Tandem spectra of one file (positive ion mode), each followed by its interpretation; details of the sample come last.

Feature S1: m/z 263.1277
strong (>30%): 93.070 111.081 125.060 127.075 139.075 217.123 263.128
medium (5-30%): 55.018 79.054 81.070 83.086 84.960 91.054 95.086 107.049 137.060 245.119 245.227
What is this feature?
Ion formula C15H19O4+; adduct and structure open. Elutes at 3.4 min.
Annotated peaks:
  m/z 55.018 C3H3O+
  m/z 79.054 C6H7+
  m/z 81.070 C6H9+
  m/z 83.086 C6H11+
  m/z 91.054 C7H7+
  m/z 93.070 C7H9+
  m/z 95.086 C7H11+
  m/z 107.049 C7H7O+
  m/z 111.081 C7H11O+
  m/z 125.060 C7H9O2+
  m/z 127.075 C7H11O2+
  m/z 137.060 C8H9O2+
  m/z 139.075 C8H11O2+
  m/z 217.123 C14H17O2+
  m/z 263.128 C15H19O4+ precursor

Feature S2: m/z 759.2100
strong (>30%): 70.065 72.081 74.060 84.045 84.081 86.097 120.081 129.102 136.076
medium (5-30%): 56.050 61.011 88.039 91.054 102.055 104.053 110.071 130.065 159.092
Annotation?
Level 4: C23H43N4O22S+. Elutes at 3.9 min.
Annotated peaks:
  m/z 56.050 C3H6N+
  m/z 61.011 C2H5S+
  m/z 70.065 C4H8N+
  m/z 72.081 C4H10N+
  m/z 74.060 C3H8NO+
  m/z 84.045 C4H6NO+
  m/z 84.081 C5H10N+
  m/z 86.097 C5H12N+
  m/z 88.039 C3H6NO2+
  m/z 91.054 C7H7+
  m/z 102.055 C4H8NO2+
  m/z 104.053 C4H10NS+
  m/z 110.071 C5H8N3+
  m/z 120.081 C8H10N+
  m/z 129.102 C6H13N2O+
  m/z 130.065 C9H8N+
  m/z 136.076 C8H10NO+
  m/z 159.092 C10H11N2+

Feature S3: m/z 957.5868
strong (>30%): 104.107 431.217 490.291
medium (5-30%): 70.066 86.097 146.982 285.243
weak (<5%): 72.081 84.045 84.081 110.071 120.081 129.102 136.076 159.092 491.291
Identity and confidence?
Ion formula C44H92N2NaO14P2+; adduct and structure open. Elutes at 5.6 min.
Annotated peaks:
  m/z 70.066 C4H8N+
  m/z 72.081 C4H10N+
  m/z 84.045 C4H6NO+
  m/z 86.097 C5H12N+
  m/z 104.107 C5H14NO+
  m/z 129.102 C6H13N2O+
  m/z 146.982 C2H5NaO4P+
  m/z 490.291 C22H46NNaO7P+

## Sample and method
Species: Mus musculus
Instrument: Q Exactive
Study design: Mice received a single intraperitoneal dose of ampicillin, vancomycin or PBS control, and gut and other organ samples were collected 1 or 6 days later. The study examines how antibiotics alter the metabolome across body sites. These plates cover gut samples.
Material: colon
Method: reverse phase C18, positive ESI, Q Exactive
Extract: methanol-water (1:1)
Data set: ABX 3D Mouse Plates 1-16
Accession: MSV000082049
